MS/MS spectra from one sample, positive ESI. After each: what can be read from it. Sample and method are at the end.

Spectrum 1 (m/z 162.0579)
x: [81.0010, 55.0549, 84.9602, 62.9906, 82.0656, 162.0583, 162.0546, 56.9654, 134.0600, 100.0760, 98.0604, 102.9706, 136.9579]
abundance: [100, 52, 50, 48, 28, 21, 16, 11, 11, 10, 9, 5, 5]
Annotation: Ion C6H12NO2S+, likely [M+H]+ of C6H11NO2S; structure open. Likely class: Sulfonyls. Elutes at 398 s.
Ranked candidates for C6H11NO2S [M+H]+: 5-methylsulfonylpentanenitrile, CS(=O)(=O)CCCCC#N: 0.13; none of these: 0.87
Peak formulas, by exact mass: 162.0583 C6H12NO2S+ (precursor); 100.0760 C5H10NO+ (CH2OS lost); 98.0604 C5H8NO+ (CH4OS lost); 82.0656 C5H8N+ (CH4O2S lost); 81.0010 CH5O2S+ (C5H7N lost); 62.9906 CH3OS+ (C5H9NO lost); 55.0549 C4H7+

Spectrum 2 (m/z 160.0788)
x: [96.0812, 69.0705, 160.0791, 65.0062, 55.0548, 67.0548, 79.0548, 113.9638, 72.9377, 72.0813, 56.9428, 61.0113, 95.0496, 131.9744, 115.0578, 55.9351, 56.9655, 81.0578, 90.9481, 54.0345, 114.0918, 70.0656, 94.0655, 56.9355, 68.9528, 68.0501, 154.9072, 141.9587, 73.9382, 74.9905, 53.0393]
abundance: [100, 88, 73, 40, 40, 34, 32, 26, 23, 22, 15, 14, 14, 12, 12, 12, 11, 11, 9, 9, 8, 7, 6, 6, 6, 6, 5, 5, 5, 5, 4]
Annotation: Ion formula C7H14NOS+; adduct and structure open. Elutes at 406 s.
Peak formulas, by exact mass: 160.0791 C7H14NOS+ (precursor); 115.0578 C6H11S+ (CH3NO lost); 114.0918 C6H12NO+ (CH2S lost); 96.0812 C6H10N+ (CH4OS lost); 95.0496 C6H7O+ (CH7NS lost); 94.0655 C6H8N+ (CH6OS lost); 79.0548 C6H7+ (CH7NOS lost); 74.9905 C2H3OS+ (C5H11N lost); 72.0813 C4H10N+ (C3H4OS lost); 70.0656 C4H8N+ (C3H6OS lost); 69.0705 C5H9+ (C2H5NOS lost); 68.0501 C4H6N+ (C3H8OS lost); 67.0548 C5H7+ (C2H7NOS lost); 65.0062 CH5OS+ (C6H9N lost); 61.0113 C2H5S+ (C5H9NO lost); 55.0548 C4H7+; 54.0345 C3H4N+; 53.0393 C4H5+

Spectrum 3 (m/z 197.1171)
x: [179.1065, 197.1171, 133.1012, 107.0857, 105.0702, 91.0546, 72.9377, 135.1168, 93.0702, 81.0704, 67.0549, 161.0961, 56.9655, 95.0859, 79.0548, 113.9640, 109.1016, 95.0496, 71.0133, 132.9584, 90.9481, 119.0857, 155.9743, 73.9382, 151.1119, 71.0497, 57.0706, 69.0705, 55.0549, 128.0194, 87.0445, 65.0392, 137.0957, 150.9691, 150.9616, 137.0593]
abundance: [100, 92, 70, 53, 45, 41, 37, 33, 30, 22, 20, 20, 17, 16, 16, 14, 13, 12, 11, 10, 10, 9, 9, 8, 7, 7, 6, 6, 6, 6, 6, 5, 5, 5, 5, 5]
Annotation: C11H16O3, [M+H]+: Loliolide or an isomer (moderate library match). CC1(C)CC(O)CC2(C)OC(=O)C=C12. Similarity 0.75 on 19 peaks. Elutes at 410 s.
Peak formulas, by exact mass: 197.1171 C11H17O3+ (precursor); 179.1065 C11H15O2+ (H2O lost); 161.0961 C11H13O+ (2 H2O lost); 151.1119 C10H15O+ (CH2O2 lost); 137.0957 C9H13O+ (C2H4O2 lost); 137.0593 C8H9O2+ (C3H8O lost); 135.1168 C10H15+ (CH2O3 lost); 133.1012 C10H13+ (CH2O2 + H2O lost); 119.0857 C9H11+ (C2H6O3 lost); 109.1016 C8H13+ (C3H4O3 lost); 107.0857 C8H11+ (C3H6O3 lost); 105.0702 C8H9+ (C3H8O3 lost); 95.0859 C7H11+; 95.0496 C6H7O+; 93.0702 C7H9+; 91.0546 C7H7+; 81.0704 C6H9+; 79.0548 C6H7+

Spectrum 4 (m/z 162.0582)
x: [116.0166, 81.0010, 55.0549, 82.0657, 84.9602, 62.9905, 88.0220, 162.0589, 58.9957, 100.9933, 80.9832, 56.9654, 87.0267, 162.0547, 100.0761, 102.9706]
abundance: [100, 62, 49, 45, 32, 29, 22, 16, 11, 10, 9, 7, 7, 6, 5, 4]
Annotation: Ion C6H12NO2S+, likely [M+H]+ of C6H11NO2S; structure open. Elutes at 414 s.
Peak formulas, by exact mass: 162.0589 C6H12NO2S+ (precursor); 116.0166 C4H6NOS+ (C2H6O lost); 100.0761 C5H10NO+ (CH2OS lost); 88.0220 C3H6NS+ (C3H6O2 lost); 87.0267 C4H7S+ (C2H5NO2 lost); 82.0657 C5H8N+ (CH4O2S lost); 81.0010 CH5O2S+ (C5H7N lost); 62.9905 CH3OS+ (C5H9NO lost); 58.9957 C2H3S+; 55.0549 C4H7+

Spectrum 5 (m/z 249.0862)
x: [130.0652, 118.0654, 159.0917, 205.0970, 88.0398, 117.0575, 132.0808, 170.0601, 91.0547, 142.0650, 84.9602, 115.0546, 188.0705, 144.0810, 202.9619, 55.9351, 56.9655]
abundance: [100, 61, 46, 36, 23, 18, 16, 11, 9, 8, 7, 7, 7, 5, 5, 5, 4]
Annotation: Ion C12H13N2O4+, likely [M+H]+ of C12H12N2O4; structure open. Elutes at 416 s.
Peak formulas, by exact mass: 205.0970 C11H13N2O2+ (CO2 lost); 188.0705 C11H10NO2+ (CH3NO2 lost); 170.0601 C11H8NO+ (CH5NO3 lost); 159.0917 C10H11N2+ (C2H2O4 lost); 144.0810 C10H10N+; 142.0650 C10H8N+; 132.0808 C9H10N+; 130.0652 C9H8N+; 118.0654 C8H8N+; 117.0575 C8H7N+•; 115.0546 C9H7+; 91.0547 C7H7+; 88.0398 C3H6NO2+

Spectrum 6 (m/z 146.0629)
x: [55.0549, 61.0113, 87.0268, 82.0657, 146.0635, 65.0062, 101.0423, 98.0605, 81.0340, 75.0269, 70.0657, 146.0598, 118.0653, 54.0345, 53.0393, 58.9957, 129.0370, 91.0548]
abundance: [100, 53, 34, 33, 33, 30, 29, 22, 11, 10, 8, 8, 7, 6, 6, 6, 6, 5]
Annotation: Ion formula C6H12NOS+; adduct and structure open. Likely class: Sulfoxides. Elutes at 422 s.
Peak formulas, by exact mass: 146.0635 C6H12NOS+ (precursor); 129.0370 C6H9OS+ (NH3 lost); 101.0423 C5H9S+ (CH3NO lost); 98.0605 C5H8NO+ (CH4S lost); 87.0268 C4H7S+ (C2H5NO lost); 82.0657 C5H8N+ (CH4OS lost); 81.0340 C5H5O+ (CH7NS lost); 75.0269 C3H7S+ (C3H5NO lost); 70.0657 C4H8N+ (C2H4OS lost); 65.0062 CH5OS+ (C5H7N lost); 61.0113 C2H5S+ (C4H7NO lost); 58.9957 C2H3S+ (C4H9NO lost); 55.0549 C4H7+ (C2H5NOS lost); 54.0345 C3H4N+ (C3H8OS lost); 53.0393 C4H5+ (C2H7NOS lost)

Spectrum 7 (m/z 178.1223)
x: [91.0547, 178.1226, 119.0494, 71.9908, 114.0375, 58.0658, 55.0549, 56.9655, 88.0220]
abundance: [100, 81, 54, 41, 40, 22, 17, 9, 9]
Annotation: Ion formula C11H16NO+; adduct and structure open. Elutes at 424 s.
Ranked candidates for C11H16NO [M]+: trimethyl-(2-oxo-1-phenylethyl)azanium, C[N+](C)(C)C(C=O)c1ccccc1: 0.09; (4-formylphenyl)methyl-trimethylazanium, C[N+](C)(C)Cc1ccc(C=O)cc1: 0.09; trimethyl(phenacyl)azanium, C[N+](C)(C)CC(=O)c1ccccc1: 0.07; none of these: 0.75
Peak formulas, by exact mass: 178.1226 C11H16NO+ (precursor); 119.0494 C8H7O+ (C3H9N lost); 91.0547 C7H7+ (C4H9NO lost); 58.0658 C3H8N+; 55.0549 C4H7+

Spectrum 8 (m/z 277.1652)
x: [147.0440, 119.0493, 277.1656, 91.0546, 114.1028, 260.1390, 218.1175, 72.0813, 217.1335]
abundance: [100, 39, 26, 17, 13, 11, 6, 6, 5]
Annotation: Neutral formula C14H20N4O2 ([M+H]+); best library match Coumaroyl agmatine, SMILES NC(N)=NCCCCNC(=O)C=Cc1ccc(O)cc1. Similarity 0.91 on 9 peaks. Elutes at 425 s.
Peak formulas, by exact mass: 277.1656 C14H21N4O2+ (precursor); 218.1175 C13H16NO2+ from *CCCCNC(=O)C=Cc1ccc(O)cc1; 217.1335 C13H17N2O+ (CH4N2O lost); 147.0440 C9H7O2+ coumaroyl acylium; 119.0493 C8H7O+ from *C=Cc1ccc(O)cc1; 114.1028 C5H12N3+ from *CCCCN=C(N)N; 91.0546 C7H7+ benzyl/tropylium; 72.0813 C4H10N+

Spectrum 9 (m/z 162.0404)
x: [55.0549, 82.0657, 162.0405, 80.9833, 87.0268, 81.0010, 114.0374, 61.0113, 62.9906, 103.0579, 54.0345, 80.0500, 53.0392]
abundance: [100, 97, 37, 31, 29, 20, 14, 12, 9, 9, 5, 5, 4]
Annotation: Ion C6H12NS2+, likely [M+H]+ of C6H11NS2; structure open. Elutes at 428 s.
Ranked candidates for C6H11NS2 [M+H]+: 5-(methyldisulfanyl)pentanenitrile, CSSCCCCC#N: 0.17; 4-(Methylthio)butyl thiocyanate, CSCCCCSC#N: 0.03; none of these: 0.80
Peak formulas, by exact mass: 162.0405 C6H12NS2+ (precursor); 114.0374 C5H8NS+ (CH4S lost); 103.0579 C5H11S+ (CHNS lost); 87.0268 C4H7S+ (C2H5NS lost); 82.0657 C5H8N+ (CH4S2 lost); 80.9833 CH5S2+ (C5H7N lost); 80.0500 C5H6N+ (CH6S2 lost); 61.0113 C2H5S+; 55.0549 C4H7+; 54.0345 C3H4N+; 53.0392 C4H5+

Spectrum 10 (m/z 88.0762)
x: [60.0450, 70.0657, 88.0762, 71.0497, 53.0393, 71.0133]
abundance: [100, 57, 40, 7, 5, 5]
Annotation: Ion C4H10NO+, likely [M+H]+ of C4H9NO; structure open. Elutes at 435 s.
Ranked candidates for C4H9NO [M+H]+: N-ethylacetamide, CCNC(C)=O: 0.41; 3-methylazetidin-2-ol, CC1CNC1O: 0.06; 1-methylazetidin-2-ol, CN1CCC1O: 0.06; 2-methylazetidin-2-ol, CC1(O)CCN1: 0.04; none of these: 0.43
Peak formulas, by exact mass: 88.0762 C4H10NO+ (precursor); 71.0497 C4H7O+ (NH3 lost); 70.0657 C4H8N+ (H2O lost); 60.0450 C2H6NO+ (C2H4 lost); 53.0393 C4H5+ (H2O + NH3 lost)

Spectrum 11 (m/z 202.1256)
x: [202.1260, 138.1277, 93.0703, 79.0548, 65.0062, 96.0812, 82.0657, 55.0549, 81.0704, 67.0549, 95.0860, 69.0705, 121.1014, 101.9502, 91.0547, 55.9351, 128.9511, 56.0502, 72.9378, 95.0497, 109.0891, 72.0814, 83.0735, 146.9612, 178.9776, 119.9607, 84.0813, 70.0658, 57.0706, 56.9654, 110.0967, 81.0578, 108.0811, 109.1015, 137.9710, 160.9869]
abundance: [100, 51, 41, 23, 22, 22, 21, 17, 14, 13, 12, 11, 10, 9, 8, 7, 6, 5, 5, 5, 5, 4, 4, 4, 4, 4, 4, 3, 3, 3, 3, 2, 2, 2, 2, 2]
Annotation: Formula C10H19NOS, ion [M+H]+. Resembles 9-methanesulfinylnonanenitrile (CS(=O)CCCCCCCCC#N) but not peak for peak; possibly an isomer. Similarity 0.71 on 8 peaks. Elutes at 439 s.
Peak formulas, by exact mass: 202.1260 C10H20NOS+ (precursor); 138.1277 C9H16N+ (CH4OS lost); 121.1014 C9H13+ (CH7NOS lost); 96.0812 C6H10N+; 95.0860 C7H11+; 93.0703 C7H9+; 82.0657 C5H8N+; 81.0704 C6H9+; 79.0548 C6H7+

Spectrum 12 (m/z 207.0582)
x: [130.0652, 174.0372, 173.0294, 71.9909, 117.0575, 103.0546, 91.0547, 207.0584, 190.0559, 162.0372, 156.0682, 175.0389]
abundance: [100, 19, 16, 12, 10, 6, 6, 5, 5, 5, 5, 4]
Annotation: Ion formula C10H11N2OS+; adduct and structure open. Elutes at 442 s.
Peak formulas, by exact mass: 207.0584 C10H11N2OS+ (precursor); 173.0294 C10H7NS+•; 162.0372 C9H8NS+ (CH3NO lost); 130.0652 C9H8N+ (CH3NOS lost); 117.0575 C8H7N+•; 103.0546 C8H7+; 91.0547 C7H7+; 71.9909 C2H2NS+

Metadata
Organism: Arabidopsis thaliana
Acquired on: Q Exactive
Study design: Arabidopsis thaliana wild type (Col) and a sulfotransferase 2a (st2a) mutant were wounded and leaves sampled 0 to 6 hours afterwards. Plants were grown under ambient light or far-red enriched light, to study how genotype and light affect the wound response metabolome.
Sample: time: 1 h after wounding; method: C18 reverse phase, positive ESI, Q Exactive; treatment: wounding; extract: methanol-water (1:1); setting: far-red enriched light; material: leaves; genotype: sulfotransferase 2a mutant
Title: Athaliana WT mutant 0-6h positive mode
Repository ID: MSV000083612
